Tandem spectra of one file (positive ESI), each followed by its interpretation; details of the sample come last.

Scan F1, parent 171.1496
{72.0447, 10} "C3H6NO+ loss of C6H13N";
{72.0811, 7} "C4H10N+ loss of C5H9NO";
{83.0857, 6} "C6H11+ loss of C3H8N2O";
{86.0966, 7} "C5H12N+ loss of C4H7NO";
{89.0711, 12} "C3H9N2O+ loss of C6H10";
{100.1122, 100} "C6H14N+ loss of C3H5NO";
{101.1156, 5};
{111.0808, 4} "C7H11O+ loss of C2H8N2";
{128.1436, 8} "C8H18N+ loss of HNCO";
{171.1494, 22} "precursor"
Which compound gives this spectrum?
Likely formula C9H18N2O ([M+H]+, ion C9H19N2O+). Confidence 0.92. It comes off at 6.5 min.
Possible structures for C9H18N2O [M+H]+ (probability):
- 3-amino-N-cyclohexylpropanamide, NCCC(=O)NC1CCCCC1 (4%)
- 1-Cyclohexyl-3-ethylurea, CCNC(=O)NC1CCCCC1 (4%)
- 2-amino-N-cyclohexylpropanamide, CC(N)C(=O)NC1CCCCC1 (3%)
- something else (89%)

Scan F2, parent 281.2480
{55.0548, 29} "C4H7+";
{57.0704, 100} "C4H9+";
{67.0547, 40} "C5H7+";
{69.0703, 48} "C5H9+";
{71.0859, 83} "C5H11+";
{79.0545, 16} "C6H7+";
{81.0701, 80} "C6H9+";
{83.0858, 35} "C6H11+ loss of C12H22O2";
{93.0700, 11} "C7H9+ loss of C11H24O2";
{95.0857, 53} "C7H11+ loss of C11H22O2";
{97.1013, 32} "C7H13+ loss of C11H20O2";
{107.0856, 24} "C8H11+ loss of C10H22O2";
{109.1014, 32} "C8H13+ loss of C10H20O2";
{111.1172, 12} "C8H15+ loss of C10H18O2";
{119.0860, 11} "C9H11+ loss of C9H22O2";
{121.1015, 15} "C9H13+ loss of C9H20O2";
{123.1172, 31} "C9H15+ loss of C9H18O2";
{133.1015, 12} "C10H13+ loss of C8H20O2";
{141.1279, 29} "C9H17O+ loss of C9H16O";
{147.1171, 13} "C11H15+ loss of C7H18O2";
{225.1017, 24};
{239.1182, 12}
What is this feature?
The ion is C18H33O2+. Likely class: Fatty Acyls. Confidence 1.00. It comes off at 6.1 min.

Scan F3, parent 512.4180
{89.0598, 100} "C4H9O2+";
{133.0863, 58} "C6H13O3+";
{142.0266, 6};
{142.9390, 12};
{177.1126, 12} "C8H17O4+";
{327.2015, 30} "C14H31O8+ loss of C12H27N";
{328.2052, 6}
Identity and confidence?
Likely formula C26H54O8 ([M+NH4]+, ion C26H58NO8+). Likely class: Organooxygen compounds. Confidence 0.94. It comes off at 5.9 min.
Possible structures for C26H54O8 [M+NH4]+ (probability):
- Dodecylheptaglycol, CCCCCCCCCCCCOCCOCCOCCOCCOCCOCCOCCO (30%)
- CCCCCCCCCCC(C)OCCOCCOCCOCCOCCOCCOCCO (in silico) (5%)
- something else (65%)

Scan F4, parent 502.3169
{57.0704, 7};
{81.0701, 7};
{85.0286, 4};
{85.0648, 10} "C5H9O+";
{91.0542, 10} "C7H7+";
{93.0700, 4};
{95.0856, 5};
{109.0651, 7} "C7H9O+";
{111.0805, 12};
{123.0807, 4};
{127.0758, 4};
{133.1016, 100} "C10H13+";
{134.1048, 10};
{149.0965, 35} "C10H13O+";
{153.0912, 14} "C9H13O2+";
{165.0912, 5};
{171.1019, 19} "C9H15O3+";
{189.1126, 14} "C9H17O4+"
What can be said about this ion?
Level 3: C29H40O6 | [M+NH4]+ | CCCc1ccc(C2OC(C(O)CO)C3OC(c4ccc(CCC)cc4)OC(CCC)C3O2)cc1 or isomer. (Benzenoids / Benzene and substituted derivatives). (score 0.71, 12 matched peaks). It comes off at 6.3 min.

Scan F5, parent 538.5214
{82.0652, 4} "C5H8N+";
{91.8879, 4};
{91.8903, 4};
{95.0856, 6} "C7H11+";
{252.2692, 7} "C17H34N+";
{264.2690, 100} "C18H34N+";
{265.2720, 21};
{282.2797, 12} "C18H36NO+";
{520.5096, 6} "C34H66NO2+ loss of H2O"
What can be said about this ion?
Cer 18:1;O2/16:0, C34H67NO3, [M+H]+; ceramide by its class-specific fragments. It comes off at 6.0 min.

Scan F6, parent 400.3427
{55.0548, 5} "C4H7+";
{71.0859, 8} "C5H11+";
{72.0811, 100} "C4H10N+";
{73.0844, 6};
{81.0702, 7} "C6H9+";
{90.9767, 5};
{95.0856, 5} "C7H11+";
{97.1014, 6} "C7H13+";
{107.0855, 5} "C8H11+";
{109.1014, 10} "C8H13+";
{111.0444, 5} "C6H7O2+";
{118.0865, 93} "C5H12NO2+";
{119.0899, 8};
{123.1173, 6} "C9H15+";
{128.9536, 10};
{129.0551, 5} "C6H9O3+";
{135.1174, 7} "C10H15+";
{137.0601, 6} "C8H9O2+";
{149.1328, 5} "C11H17+";
{201.1128, 6} "C10H17O4+ loss of C13H29N";
{311.2946, 6} "C20H39O2+ loss of C3H7NO2";
{382.3314, 12} "C23H44NO3+ loss of H2O"
Annotation?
The ion is C23H46NO4+. Likely class: Carboxylic acids and derivatives. Confidence 1.00. It comes off at 5.8 min.

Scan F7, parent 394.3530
{57.0704, 7} "C4H9+";
{71.0860, 4} "C5H11+";
{83.0857, 12} "C6H11+";
{89.0598, 92};
{95.0857, 4} "C7H11+";
{107.0704, 9} "C4H11O3+";
{114.0917, 5};
{133.0863, 46};
{151.0969, 7} "C6H15O4+";
{177.1128, 9};
{195.1233, 100} "C8H19O5+ loss of C13H29N";
{196.1269, 8}
Which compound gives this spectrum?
Likely formula C21H44O5 ([M+NH4]+, ion C21H48NO5+). Likely class: Organooxygen compounds. Confidence 0.96. It comes off at 6.3 min.
Possible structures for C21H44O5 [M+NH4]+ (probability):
- 2-[2-[2-(2-tridecoxyethoxy)ethoxy]ethoxy]ethanol, CCCCCCCCCCCCCOCCOCCOCCOCCO (13%)
- 2-[2-[2-(2-tridecan-7-yloxyethoxy)ethoxy]ethoxy]ethanol, CCCCCCC(CCCCCC)OCCOCCOCCOCCO (6%)
- CCCCCCCCCCCC(C)OCCOCCOCCOCCO (in silico) (4%)
- something else (77%)

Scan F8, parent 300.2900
{57.0704, 6} "C4H9+";
{62.0605, 100} "C2H8NO+";
{71.0859, 5} "C5H11+";
{95.0856, 4} "C7H11+";
{283.2634, 11} "C18H35O2+ loss of NH3";
{300.2899, 14} "precursor"
Annotation?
C18H37NO2, seen as [M+H]+. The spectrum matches Palmitoylethanolamide, CCCCCCCCCCCCCCCC(=O)NCCO (MSI level 2). In shorthand, NAE 16:0. The spectrum does not place double bonds or branches. Class: Organic acids and derivatives > Carboximidic acids and derivatives. It comes off at 6.2 min.

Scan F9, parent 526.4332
{89.0598, 100};
{90.0632, 5};
{133.0863, 66};
{177.1125, 12};
{327.2016, 29} "C14H31O8+ loss of C13H29N"
What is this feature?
Likely formula C27H56O8 ([M+NH4]+, ion C27H60NO8+). Confidence 0.98. It comes off at 6.2 min.
Possible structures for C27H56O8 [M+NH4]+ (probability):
- CCCCCCCCCCCCCOCCOCCOCCOCCOCCOCCOCCO (19%)
- CCCCCCCCCCCC(C)OCCOCCOCCOCCOCCOCCOCCO (in silico) (10%)
- something else (71%)

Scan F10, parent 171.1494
{72.0448, 13} "C3H6NO+ loss of C6H13N";
{72.0811, 8} "C4H10N+ loss of C5H9NO";
{83.0858, 4} "C6H11+ loss of C3H8N2O";
{86.0966, 4} "C5H12N+ loss of C4H7NO";
{88.9526, 5};
{89.0710, 24} "C3H9N2O+ loss of C6H10";
{100.1122, 100} "C6H14N+ loss of C3H5NO";
{101.1156, 8};
{111.0806, 6} "C7H11O+ loss of C2H8N2";
{128.1437, 6} "C8H18N+ loss of HNCO";
{142.1468, 7};
{148.9772, 4};
{171.1494, 24} "precursor"
Best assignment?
Likely formula C9H18N2O ([M+H]+, ion C9H19N2O+). Confidence 0.92. It comes off at 5.8 min.
Possible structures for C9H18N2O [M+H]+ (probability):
- 3-amino-N-cyclohexylpropanamide, NCCC(=O)NC1CCCCC1 (4%)
- 1-Cyclohexyl-3-ethylurea, CCNC(=O)NC1CCCCC1 (4%)
- 2-amino-N-cyclohexylpropanamide, CC(N)C(=O)NC1CCCCC1 (3%)
- something else (89%)

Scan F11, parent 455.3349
{115.0369, 45} "C3H8NaO3+";
{363.2879, 2} "C21H40NaO3+ loss of C3H8O3";
{455.3348, 100} "precursor"
Annotation?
Likely formula C24H48O6 ([M+Na]+, ion C24H48NaO6+). Confidence 0.97. It comes off at 6.0 min.

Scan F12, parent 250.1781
{54.0728, 6};
{63.9672, 6};
{81.0700, 12} "C6H9+ loss of C7H16NNaO2";
{90.9768, 9};
{95.0857, 20} "C7H11+ loss of C6H14NNaO2";
{109.1012, 12} "C8H13+ loss of C5H12NNaO2";
{123.1169, 7} "C9H15+ loss of C4H10NNaO2";
{250.1780, 100} "precursor"
Best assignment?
The ion is C13H25NNaO2+. This ion alone may not settle the call. Confidence 0.98. It comes off at 5.8 min.

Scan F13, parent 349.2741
{69.0702, 4} "C5H9+";
{81.0701, 3} "C6H9+";
{83.0856, 4} "C6H11+";
{89.0598, 9};
{93.0700, 3} "C7H9+";
{95.0856, 4} "C7H11+";
{97.0648, 3} "C6H9O+";
{107.0856, 5} "C8H11+";
{109.0651, 5} "C7H9O+";
{109.1012, 3} "C8H13+";
{119.0858, 3} "C9H11+";
{121.1014, 3} "C9H13+";
{123.0807, 27} "C8H11O+";
{124.0841, 3};
{147.1174, 3} "C11H15+";
{149.1326, 3} "C11H17+";
{151.0969, 12};
{179.1434, 56} "C12H19O+ loss of C10H18O2";
{180.1469, 9};
{293.2115, 12} "C18H29O3+ loss of C4H8";
{331.2630, 5} "C22H35O2+ loss of H2O";
{349.2740, 100} "precursor"
Identity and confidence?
The ion is C22H37O3+. Confidence 1.00. It comes off at 6.7 min.

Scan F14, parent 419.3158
{57.0340, 45} "C3H5O+";
{67.0546, 74} "C5H7+";
{79.0545, 61} "C6H7+";
{80.9481, 40};
{81.0701, 86} "C6H9+";
{90.9769, 43};
{91.0543, 100} "C7H7+";
{93.0700, 79} "C7H9+";
{95.0856, 74} "C7H11+";
{105.0701, 71} "C8H9+";
{117.0701, 59} "C9H9+";
{119.0857, 51} "C9H11+";
{121.1016, 50} "C9H13+";
{131.0860, 87} "C10H11+";
{133.1017, 55} "C10H13+";
{143.0858, 54} "C11H11+";
{145.1015, 56} "C11H13+";
{147.1174, 41} "C11H15+";
{157.1016, 45} "C12H13+";
{159.1171, 53} "C12H15+";
{171.1170, 45} "C13H15+";
{173.1329, 44} "C13H17+"
Best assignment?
The ion is C26H43O4+. Likely class: Glycerolipids. Confidence 0.96. It comes off at 6.2 min.

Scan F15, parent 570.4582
{60.0449, 15};
{67.0547, 5} "C5H7+";
{81.0703, 8} "C6H9+";
{83.0859, 7} "C6H11+";
{87.0445, 5} "C4H7O2+";
{89.0598, 100} "C4H9O2+";
{95.0858, 8} "C7H11+";
{97.1015, 6} "C7H13+";
{109.1015, 5} "C8H13+";
{133.0863, 70} "C6H13O3+";
{177.1126, 17} "C8H17O4+";
{266.2843, 19} "C18H36N+";
{268.2652, 5};
{284.2949, 23} "C18H38NO+";
{371.2282, 18} "C16H35O9+ loss of C13H29N";
{534.5270, 7};
{552.5361, 22};
{553.5390, 12}
Best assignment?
The ion is C29H64NO9+. Likely class: Organooxygen compounds. Confidence 0.97. It comes off at 6.2 min.

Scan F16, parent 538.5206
{82.0654, 4} "C5H8N+";
{252.2690, 11} "C17H34N+";
{264.2688, 100} "C18H34N+";
{265.2722, 24};
{282.2791, 11} "C18H36NO+";
{520.5096, 5} "C34H66NO2+ loss of H2O"
Best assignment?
Level 3: Cer 18:1;O2/16:0 | C34H67NO3 | [M+H]+. It comes off at 6.8 min.

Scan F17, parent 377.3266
{62.0605, 7};
{81.0702, 5} "C6H9+";
{89.0598, 100};
{90.0632, 6};
{90.9767, 24};
{91.8885, 6};
{106.9508, 6};
{107.0705, 8} "C4H11O3+";
{123.0813, 4} "C8H11O+";
{133.0864, 42};
{151.0970, 23} "C6H15O4+";
{174.9382, 5};
{177.1128, 8};
{184.8896, 16};
{195.1233, 47} "C8H19O5+ loss of C13H26";
{242.8471, 5};
{301.7411, 5}
Annotation?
Likely formula C21H44O5 ([M+H]+, ion C21H45O5+). Confidence 0.96. It comes off at 6.3 min.
Possible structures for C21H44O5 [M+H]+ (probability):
- 2-[2-[2-(2-tridecoxyethoxy)ethoxy]ethoxy]ethanol, CCCCCCCCCCCCCOCCOCCOCCOCCO (46%)
- 2-[2-[2-[2-(11-methyldodecoxy)ethoxy]ethoxy]ethoxy]ethanol, CC(C)CCCCCCCCCCOCCOCCOCCOCCO (3%)
- something else (51%)

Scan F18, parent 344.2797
{67.0546, 6} "C5H7+";
{69.0703, 11} "C5H9+";
{74.0604, 12} "C3H8NO+";
{76.0396, 100} "C2H6NO2+";
{81.0701, 19} "C6H9+";
{83.0857, 7} "C6H11+";
{86.0966, 10} "C5H12N+";
{89.0599, 8};
{90.0552, 11} "C3H8NO2+";
{90.9767, 6};
{93.0701, 7} "C7H9+";
{95.0856, 13} "C7H11+";
{97.1013, 11} "C7H13+";
{107.0857, 7} "C8H11+";
{109.1014, 9} "C8H13+";
{121.1014, 11} "C9H13+";
{135.0444, 11} "C8H7O2+";
{135.1170, 7} "C10H15+";
{149.1328, 8} "C11H17+ loss of C8H21NO4";
{251.2369, 6} "C17H31O+ loss of C2H7NO3";
{326.2691, 26} "C19H36NO3+ loss of H2O";
{327.2731, 6}
Identity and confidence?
The ion is C19H38NO4+. Likely class: Carboxylic acids and derivatives. Confidence 1.00. It comes off at 5.8 min.

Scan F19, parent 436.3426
{57.0340, 62} "C3H5O+";
{67.0546, 79} "C5H7+";
{79.0545, 66} "C6H7+";
{81.0701, 87} "C6H9+";
{91.0543, 100} "C7H7+";
{93.0700, 85} "C7H9+";
{95.0856, 79} "C7H11+";
{105.0700, 65} "C8H9+";
{107.0857, 46} "C8H11+";
{109.1014, 32} "C8H13+";
{117.0701, 64} "C9H9+";
{119.0858, 67} "C9H11+";
{121.1014, 59} "C9H13+";
{129.0702, 47} "C10H9+";
{131.0859, 96} "C10H11+";
{133.1015, 66} "C10H13+";
{143.0858, 50} "C11H11+";
{145.1015, 67} "C11H13+";
{157.1013, 42} "C12H13+";
{159.1170, 38} "C12H15+";
{171.1171, 47} "C13H15+";
{173.1328, 34} "C13H17+"
Which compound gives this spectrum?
The ion is C26H46NO4+. Confidence 0.99. It comes off at 6.2 min.

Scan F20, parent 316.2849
{57.0704, 51} "C4H9+";
{67.0546, 25} "C5H7+";
{69.0703, 35} "C5H9+";
{71.0859, 52} "C5H11+";
{81.0701, 60} "C6H9+";
{83.0857, 39} "C6H11+";
{95.0856, 39} "C7H11+";
{97.0651, 12};
{97.1013, 44} "C7H13+";
{107.0856, 21} "C8H11+";
{109.1014, 29} "C8H13+";
{111.1170, 27} "C8H15+";
{119.0861, 12} "C9H11+ loss of C9H27NO3";
{121.1016, 15} "C9H13+ loss of C9H25NO3";
{123.1171, 32} "C9H15+ loss of C9H23NO3";
{141.1279, 43};
{245.2265, 30} "C18H29+ loss of H9NO3";
{253.2532, 14} "C17H33O+ loss of CH5NO2";
{263.2373, 38} "C18H31O+ loss of 2 H2O + NH3";
{281.2484, 12} "C18H33O2+ loss of H2O + NH3";
{299.2585, 100} "C18H35O3+ loss of NH3";
{300.2621, 15}
Annotation?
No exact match. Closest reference: Neodihydroprotolichesterinic acid, CC1C(=O)OC(CCCCCCCCCC(C)(C)C)C1C(=O)O ([M+NH4]+ 344.2795), shifted by -27.9949 (-CO). So [M+NH4]+ of C18H34O3. The formula is firmer than the structure. It comes off at 6.1 min.

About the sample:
Organism or sample type: Homo sapiens
Acquired on: Q Exactive
Preparation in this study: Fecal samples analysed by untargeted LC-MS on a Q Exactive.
Clinical group: inflammatory bowel disease
Material: feces
Project: IBD Stool Samples Metabolomics
